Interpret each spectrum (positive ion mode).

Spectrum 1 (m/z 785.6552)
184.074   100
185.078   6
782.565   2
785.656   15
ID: [M+H]+ of SM 40:2;O2, C45H89N2O6P (rule-based lipid annotation). RT = 284 s

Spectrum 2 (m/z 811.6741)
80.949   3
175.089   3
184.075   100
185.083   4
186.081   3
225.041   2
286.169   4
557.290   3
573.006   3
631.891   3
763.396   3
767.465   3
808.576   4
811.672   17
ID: sphingomyelin; SM 42:3;O2; C47H91N2O6P; [M+H]+. RT = 270 s

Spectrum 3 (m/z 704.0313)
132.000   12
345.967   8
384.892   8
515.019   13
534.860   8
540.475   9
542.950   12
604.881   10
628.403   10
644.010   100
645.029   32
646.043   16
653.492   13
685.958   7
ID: Formula C18H20F3N3O21S ([M+H]+), rings plus double bonds: 9. No structure assigned. RT = 47 s.
Fragment ions: 132.000 C3F2N3O+; 644.010 C16H17F3N3O19S+ loss of C2H4O2; 646.043 C16H19F3N3O21+ loss of C2H2S

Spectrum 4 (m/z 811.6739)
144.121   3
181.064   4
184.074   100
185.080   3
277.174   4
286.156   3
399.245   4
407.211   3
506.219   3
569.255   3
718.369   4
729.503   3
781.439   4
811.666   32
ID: Lipid: SM 42:3;O2 (C47H91N2O6P, [M+H]+). RT = 268 s

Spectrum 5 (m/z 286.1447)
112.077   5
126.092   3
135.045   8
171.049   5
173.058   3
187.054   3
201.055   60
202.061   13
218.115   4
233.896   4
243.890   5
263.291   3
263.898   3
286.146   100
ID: Ion formula C17H20NO3+; adduct and structure open. RT = 234 s.
Fragment ions: 112.077 C6H10NO+; 126.092 C7H12NO+; 135.045 C8H7O2+; 173.058 C11H9O2+; 201.055 C12H9O3+ loss of C5H11N; 286.146 precursor

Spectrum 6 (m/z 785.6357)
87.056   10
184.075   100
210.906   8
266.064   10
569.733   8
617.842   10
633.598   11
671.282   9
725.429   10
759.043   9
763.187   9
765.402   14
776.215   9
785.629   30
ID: Unknown. RT = 268 s

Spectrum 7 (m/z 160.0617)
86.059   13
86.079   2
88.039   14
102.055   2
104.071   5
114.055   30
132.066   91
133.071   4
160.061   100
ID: Ion formula C6H10NO4+; adduct and structure open. May be an in-source fragment. RT = 19 s.
Fragment ions: 86.059 C4H8NO+ loss of C2H2O3; 88.039 C3H6NO2+ loss of C3H4O2; 104.071 C4H10NO2+ loss of C2O2; 114.055 C5H8NO2+ loss of CH2O2; 132.066 C5H10NO3+ loss of CO; 160.061 precursor

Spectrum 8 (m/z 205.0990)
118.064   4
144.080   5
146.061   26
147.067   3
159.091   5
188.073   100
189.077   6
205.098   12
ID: Tryptophan, C11H12N2O2, [M+H]+, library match (level 2). SMILES NC(Cc1c[nH]c2ccccc12)C(=O)O The spectrum does not separate it from O=C(O)CNCc1c[nH]c2ccccc12. (Organoheterocyclic compounds > Indoles and derivatives). RT = 77 s.
Fragment ions: 118.064 C8H8N+ loss of C3H5NO2; 144.080 C10H10N+ loss of CH3NO2; 146.061 C9H8NO+ loss of C2H5NO; 159.091 C10H11N2+ loss of CH2O2; 188.073 C11H10NO2+ loss of NH3; 205.098 precursor

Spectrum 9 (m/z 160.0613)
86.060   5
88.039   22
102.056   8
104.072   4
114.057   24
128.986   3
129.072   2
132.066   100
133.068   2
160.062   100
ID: Ion formula C6H10NO4+; adduct and structure open. RT = 21 s.
Fragment ions: 86.060 C4H8NO+ loss of C2H2O3; 88.039 C3H6NO2+ loss of C3H4O2; 102.056 C4H8NO2+ loss of C2H2O2; 114.057 C5H8NO2+ loss of CH2O2; 132.066 C5H10NO3+ loss of CO; 160.062 precursor

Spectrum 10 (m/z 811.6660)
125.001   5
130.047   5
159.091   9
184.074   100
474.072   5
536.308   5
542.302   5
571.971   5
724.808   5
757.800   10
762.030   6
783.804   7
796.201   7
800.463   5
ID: [M+H]+ of SM 42:3;O2, C47H91N2O6P (rule-based lipid annotation). RT = 269 s.
Fragment ions: 125.001 C2H6O4P+; 159.091 C10H11N2+

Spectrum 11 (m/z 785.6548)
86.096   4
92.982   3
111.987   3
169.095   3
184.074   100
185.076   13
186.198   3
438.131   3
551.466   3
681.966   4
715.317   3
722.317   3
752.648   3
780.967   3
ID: Lipid: SM 40:2;O2 (C45H89N2O6P, [M+H]+). RT = 276 s

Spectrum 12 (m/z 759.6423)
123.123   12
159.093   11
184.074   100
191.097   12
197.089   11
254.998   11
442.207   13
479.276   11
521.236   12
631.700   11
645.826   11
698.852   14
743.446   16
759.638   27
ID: Level 3: SM 38:1;O2 | C43H87N2O6P | [M+H]+. RT = 272 s

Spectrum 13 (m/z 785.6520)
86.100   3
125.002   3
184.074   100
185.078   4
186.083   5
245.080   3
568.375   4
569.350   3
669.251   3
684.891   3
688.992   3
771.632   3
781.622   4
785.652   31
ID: sphingomyelin; SM 40:2;O2; C45H89N2O6P; [M+H]+. RT = 277 s

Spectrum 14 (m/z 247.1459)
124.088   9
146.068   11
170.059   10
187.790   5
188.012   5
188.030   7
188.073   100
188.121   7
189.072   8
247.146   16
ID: Ion formula C14H19N2O2+; adduct and structure open. RT = 118 s.
Fragment ions: 170.059 C11H8NO+ loss of C3H11NO; 188.073 C11H10NO2+ loss of C3H9N; 247.146 precursor

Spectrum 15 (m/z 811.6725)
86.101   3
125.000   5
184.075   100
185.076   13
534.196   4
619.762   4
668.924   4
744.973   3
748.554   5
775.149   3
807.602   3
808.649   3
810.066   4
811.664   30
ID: sphingomyelin; SM 42:3;O2; C47H91N2O6P; [M+H]+. RT = 275 s.
Fragment ions: 125.000 C2H6O4P+; 811.664 precursor

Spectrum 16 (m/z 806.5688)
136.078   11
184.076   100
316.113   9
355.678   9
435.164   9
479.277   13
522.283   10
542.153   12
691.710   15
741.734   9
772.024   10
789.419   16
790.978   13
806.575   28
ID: PC 38:6, C46H80NO8P, [M+H]+; phosphatidylcholine by its class-specific fragments. RT = 269 s.
Fragment ions: 184.076 C12H10NO+; 479.277 C23H44O8P+; 806.575 precursor

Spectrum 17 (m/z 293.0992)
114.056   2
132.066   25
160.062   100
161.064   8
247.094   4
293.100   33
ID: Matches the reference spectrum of EDTA. Formula C10H16N2O8, ion [M+H]+, structure N(CCN(CC(=O)O)CC(=O)O)(CC(=O)O)CC(=O)O. RT = 16 s.
Fragment ions: 114.056 C5H8NO2+; 132.066 C5H10NO3+; 160.062 C6H10NO4+ (*CCN(CC(=O)O)CC(=O)O); 247.094 C9H15N2O6+ loss of CH2O2; 293.100 precursor

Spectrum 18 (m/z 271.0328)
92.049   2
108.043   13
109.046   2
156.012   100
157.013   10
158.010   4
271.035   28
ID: C9H10N4O2S2, seen as [M+H]+. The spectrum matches sulfamethizole, c1(C)nnc(NS(=O)(=O)c2ccc(N)cc2)s1 (MSI level 2). RT = 145 s.
Fragment ions: 92.049 C6H6N+ (*c1ccc(N)cc1); 108.043 C6H6NO+; 156.012 C6H6NO2S+ (*S(=O)(=O)c1ccc(N)cc1); 158.010 C6H8NS2+

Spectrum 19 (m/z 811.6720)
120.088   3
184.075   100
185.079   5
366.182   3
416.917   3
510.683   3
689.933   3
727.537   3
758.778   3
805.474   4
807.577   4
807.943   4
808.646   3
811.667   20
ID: Fragments are those of a sphingomyelin. Mass fits SM 42:3;O2, C47H91N2O6P, as [M+H]+. RT = 275 s

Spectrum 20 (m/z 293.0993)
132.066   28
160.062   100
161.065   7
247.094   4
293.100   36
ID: Level 2: EDTA | C10H16N2O8 | [M+H]+ | O=C(O)CN(CCN(CC(=O)O)CC(=O)O)CC(=O)O. RT = 17 s.
Fragment ions: 132.066 C5H10NO3+; 160.062 C6H10NO4+ (*CCN(CC(=O)O)CC(=O)O); 247.094 C9H15N2O6+ loss of CH2O2; 293.100 precursor

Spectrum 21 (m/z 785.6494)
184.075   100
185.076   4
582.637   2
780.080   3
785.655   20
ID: sphingomyelin; SM 40:2;O2; C45H89N2O6P; [M+H]+. Sum composition; the individual chains are not resolved. RT = 282 s

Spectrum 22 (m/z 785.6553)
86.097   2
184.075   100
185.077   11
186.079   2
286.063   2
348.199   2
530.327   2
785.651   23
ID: SM 40:2;O2, C45H89N2O6P, [M+H]+; sphingomyelin by its class-specific fragments. RT = 283 s

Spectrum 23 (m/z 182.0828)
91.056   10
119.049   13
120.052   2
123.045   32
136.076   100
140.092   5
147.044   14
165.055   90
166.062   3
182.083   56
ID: Putatively Tyrosine (C9H11NO3, [M+H]+): NC(Cc1ccc(O)cc1)C(=O)O. RT = 23 s.
Fragment ions: 91.056 C7H7+ loss of C2H5NO3; 119.049 C8H7O+ loss of CH5NO2; 123.045 C7H7O2+ loss of C2H5NO; 136.076 C8H10NO+ loss of CH2O2; 147.044 C9H7O2+ loss of H2O + NH3; 165.055 C9H9O3+ loss of NH3; 182.083 precursor

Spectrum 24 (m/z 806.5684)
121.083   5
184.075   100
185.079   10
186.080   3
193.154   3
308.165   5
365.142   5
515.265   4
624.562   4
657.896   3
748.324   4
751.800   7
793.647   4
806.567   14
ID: PC 38:6, C46H80NO8P, [M+H]+; phosphatidylcholine by its class-specific fragments. Sum composition; the individual chains are not resolved. RT = 285 s

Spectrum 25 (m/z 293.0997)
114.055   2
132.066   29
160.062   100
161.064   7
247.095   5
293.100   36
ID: C10H16N2O8, seen as [M+H]+; assigned to EDTA, O=C(O)CN(CCN(CC(=O)O)CC(=O)O)CC(=O)O. Class: Carboxylic acids and derivatives. RT = 16 s.
Candidates for C10H16N2O8 [M+H]+, with the chance of each: EDTA, O=C(O)CN(CCN(CC(=O)O)CC(=O)O)CC(=O)O 0.94; not listed 0.06
Fragment ions: 132.066 C5H10NO3+; 160.062 C6H10NO4+ (*CCN(CC(=O)O)CC(=O)O); 247.095 C9H15N2O6+ loss of CH2O2; 293.100 precursor

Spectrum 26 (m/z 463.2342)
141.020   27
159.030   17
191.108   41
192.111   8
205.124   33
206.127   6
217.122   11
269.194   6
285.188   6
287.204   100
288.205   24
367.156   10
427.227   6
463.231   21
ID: Ion formula C25H35O8+; adduct and structure open. RT = 228 s.
Fragment ions: 141.020 C6H5O4+; 159.030 C6H7O5+; 191.108 C12H15O2+; 205.124 C13H17O2+; 217.122 C14H17O2+; 285.188 C19H25O2+; 287.204 C19H27O2+; 367.156 C22H23O5+ loss of C3H12O3; 463.231 precursor

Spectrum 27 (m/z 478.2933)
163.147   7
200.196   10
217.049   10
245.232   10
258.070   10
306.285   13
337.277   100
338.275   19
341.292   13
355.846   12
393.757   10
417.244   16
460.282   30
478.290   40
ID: lysophosphatidylethanolamine; LPE 18:2; C23H44NO7P; [M+H]+. RT = 253 s.
Fragment ions: 163.147 C12H19+; 337.277 C21H37O3+; 417.244 C21H38O6P+ loss of C2H7NO; 460.282 C23H43NO6P+ loss of H2O; 478.290 precursor

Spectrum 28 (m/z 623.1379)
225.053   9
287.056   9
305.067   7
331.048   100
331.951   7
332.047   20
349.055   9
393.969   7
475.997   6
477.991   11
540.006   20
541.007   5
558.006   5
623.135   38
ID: Not annotated. RT = 23 s

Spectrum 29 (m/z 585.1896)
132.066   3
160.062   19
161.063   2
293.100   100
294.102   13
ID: Ion formula C20H33N4O16+; adduct and structure open. Class: Carboxylic acids and derivatives. RT = 21 s.
Fragment ions: 160.062 C6H10NO4+

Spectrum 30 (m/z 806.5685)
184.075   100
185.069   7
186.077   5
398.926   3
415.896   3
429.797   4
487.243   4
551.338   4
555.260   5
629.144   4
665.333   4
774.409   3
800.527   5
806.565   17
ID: Level 3: PC 38:6 | C46H80NO8P | [M+H]+. RT = 290 s

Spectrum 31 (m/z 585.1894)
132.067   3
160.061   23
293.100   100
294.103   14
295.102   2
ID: Ion formula C20H33N4O16+; adduct and structure open. Class: Carboxylic acids and derivatives. RT = 20 s.
Fragment ions: 160.061 C6H10NO4+

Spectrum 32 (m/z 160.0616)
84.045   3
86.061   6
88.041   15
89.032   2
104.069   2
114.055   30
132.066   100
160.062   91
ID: Ion formula C6H10NO4+; adduct and structure open. May be an in-source fragment. RT = 19 s.
Fragment ions: 86.061 C4H8NO+ loss of C2H2O3; 88.041 C3H6NO2+ loss of C3H4O2; 114.055 C5H8NO2+ loss of CH2O2; 132.066 C5H10NO3+ loss of CO; 160.062 precursor

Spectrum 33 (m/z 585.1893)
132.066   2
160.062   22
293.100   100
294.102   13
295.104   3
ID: Ion formula C20H33N4O16+; adduct and structure open. Class: Carboxylic acids and derivatives. RT = 19 s.
Fragment ions: 160.062 C6H10NO4+

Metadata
Source: Homo sapiens
MS platform: maXis
Preparation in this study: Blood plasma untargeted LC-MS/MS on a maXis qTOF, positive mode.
Clinical group: before antibiotics
Method: LC-MS/MS positive mode maXis
Material: blood plasma
Treatment: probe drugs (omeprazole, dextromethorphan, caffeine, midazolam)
Time: 120 min after dosing
Data set: INN - Drug Metabolism Blood
